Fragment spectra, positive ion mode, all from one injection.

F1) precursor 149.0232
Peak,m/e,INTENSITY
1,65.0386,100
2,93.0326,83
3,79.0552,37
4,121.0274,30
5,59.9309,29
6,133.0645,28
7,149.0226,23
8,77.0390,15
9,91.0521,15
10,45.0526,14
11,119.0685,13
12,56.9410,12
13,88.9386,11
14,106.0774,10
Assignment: Composition C8H5O3+; not identified further. (p = 1.00).
Fragment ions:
- 65.0386 = C5H5+ loss of C3O3
- 77.0390 = C6H5+ loss of C2O3
- 93.0326 = C6H5O+ loss of C2O2
- 121.0274 = C7H5O2+ loss of CO
- 149.0226 = C8H5O3+ (precursor)

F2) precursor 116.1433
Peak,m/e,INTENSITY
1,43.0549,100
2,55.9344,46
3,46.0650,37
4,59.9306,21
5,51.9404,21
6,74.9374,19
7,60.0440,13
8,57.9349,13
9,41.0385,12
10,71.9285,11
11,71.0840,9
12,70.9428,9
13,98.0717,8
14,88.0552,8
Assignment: Ion C7H18N+, likely [M+H]+ of C7H17N; structure open. (p = 0.91).
Chance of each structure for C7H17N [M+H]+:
- N,N-dimethylpentan-1-amine, CCCCCN(C)C (0.10)
- none of these (0.90)
Fragment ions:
- 41.0385 = C3H5+ loss of C4H13N
- 43.0549 = C3H7+ loss of C4H11N
- 46.0650 = C2H8N+ loss of C5H10

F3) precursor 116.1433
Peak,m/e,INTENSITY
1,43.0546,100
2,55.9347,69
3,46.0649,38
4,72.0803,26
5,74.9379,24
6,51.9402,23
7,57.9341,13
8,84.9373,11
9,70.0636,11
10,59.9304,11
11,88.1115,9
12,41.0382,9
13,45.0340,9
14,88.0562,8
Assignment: Ion C7H18N+, likely [M+H]+ of C7H17N; structure open. Class: Organonitrogen compounds. (p = 0.91).
Chance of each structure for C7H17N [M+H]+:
- N,N-dimethylpentan-1-amine, CCCCCN(C)C (0.10)
- none of these (0.90)
Fragment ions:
- 41.0382 = C3H5+ loss of C4H13N
- 43.0546 = C3H7+ loss of C4H11N
- 46.0649 = C2H8N+ loss of C5H10
- 72.0803 = C4H10N+ loss of C3H8
- 88.1115 = C5H14N+ loss of C2H4

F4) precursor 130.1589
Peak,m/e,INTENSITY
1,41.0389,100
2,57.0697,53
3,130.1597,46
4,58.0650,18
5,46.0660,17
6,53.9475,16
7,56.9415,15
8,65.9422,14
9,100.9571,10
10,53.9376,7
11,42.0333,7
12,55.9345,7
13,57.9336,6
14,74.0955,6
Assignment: Composition C8H20N+; not identified further. Class: Organonitrogen compounds. (p = 1.00).
Fragment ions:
- 41.0389 = C3H5+ loss of C5H15N
- 46.0660 = C2H8N+ loss of C6H12
- 57.0697 = C4H9+ loss of C4H11N
- 58.0650 = C3H8N+ loss of C5H12
- 74.0955 = C4H12N+ loss of C4H8
- 130.1597 = C8H20N+ (precursor)

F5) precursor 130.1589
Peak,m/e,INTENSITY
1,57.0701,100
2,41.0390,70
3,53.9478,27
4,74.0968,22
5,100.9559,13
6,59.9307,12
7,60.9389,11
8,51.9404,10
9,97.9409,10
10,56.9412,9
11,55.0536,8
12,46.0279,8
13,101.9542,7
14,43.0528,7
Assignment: Composition C8H20N+; not identified further. (p = 0.99).
Fragment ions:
- 41.0390 = C3H5+ loss of C5H15N
- 55.0536 = C4H7+ loss of C4H13N
- 57.0701 = C4H9+ loss of C4H11N
- 74.0968 = C4H12N+ loss of C4H8

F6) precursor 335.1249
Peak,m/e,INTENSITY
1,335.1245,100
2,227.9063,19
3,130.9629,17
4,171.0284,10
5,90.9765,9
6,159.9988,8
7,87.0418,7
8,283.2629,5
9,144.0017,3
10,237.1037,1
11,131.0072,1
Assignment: No annotation.

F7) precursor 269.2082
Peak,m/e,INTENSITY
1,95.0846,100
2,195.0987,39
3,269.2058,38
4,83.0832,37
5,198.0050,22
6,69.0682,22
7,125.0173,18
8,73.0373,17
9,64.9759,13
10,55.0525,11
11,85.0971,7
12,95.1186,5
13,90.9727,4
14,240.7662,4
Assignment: Not annotated.

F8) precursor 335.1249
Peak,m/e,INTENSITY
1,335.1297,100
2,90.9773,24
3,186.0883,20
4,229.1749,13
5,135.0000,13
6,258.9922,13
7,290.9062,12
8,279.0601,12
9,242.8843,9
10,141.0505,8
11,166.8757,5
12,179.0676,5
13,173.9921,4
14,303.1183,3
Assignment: No confident match or formula.

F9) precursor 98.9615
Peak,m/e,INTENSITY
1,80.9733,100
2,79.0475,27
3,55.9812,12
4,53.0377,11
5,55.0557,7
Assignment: Unassigned.

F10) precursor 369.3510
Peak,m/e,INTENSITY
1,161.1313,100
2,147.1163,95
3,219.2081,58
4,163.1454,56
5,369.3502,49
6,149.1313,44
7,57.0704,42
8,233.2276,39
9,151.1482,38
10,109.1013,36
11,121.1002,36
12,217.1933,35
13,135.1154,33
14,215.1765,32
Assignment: Cholesterol, CC(C)CCCC(C)C1CCC2C3CC=C4CC(O)CCC4(C)C3CCC12C or a close isomer (C27H46O, [M+H-H2O]+). (p = 0.92).
Chance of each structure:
- Cholesterol, CC(C)CCCC(C)C1CCC2C3CC=C4CC(O)CCC4(C)C3CCC12C as [M+H-H2O]+ (0.20)
- CC(C)=CCCC(C)C1CCC2C3CC=C4CCCCC4(C)C3CCC12C as [M+H]+ (0.12)
- CCCCCCC(C)C1CCC2C3CC=C4CC(O)CCC4(C)C3CCC12C as [M+H-H2O]+ (0.09)
- CC(CCC(C)(C)C)C1CCC2C3CC=C4CC(O)CCC4(C)C3CCC12C as [M+H-H2O]+ (0.06)
- CC(C)CCCC(C)C1CCC2C3CC(O)C45CC4CCC5(C)C3CCC12C as [M+H-H2O]+ (0.05)
- none of these (0.48)
Fragment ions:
- 57.0704 = C4H9+
- 109.1013 = C8H13+
- 121.1002 = C9H13+
- 147.1163 = C11H15+
- 149.1313 = C11H17+
- 151.1482 = C11H19+
- 161.1313 = C12H17+
- 217.1933 = C16H25+
- 369.3502 = C27H45+ (precursor)

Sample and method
Organism: Homo sapiens
MS platform: 6545 Q-TOF LC/MS
Dataset: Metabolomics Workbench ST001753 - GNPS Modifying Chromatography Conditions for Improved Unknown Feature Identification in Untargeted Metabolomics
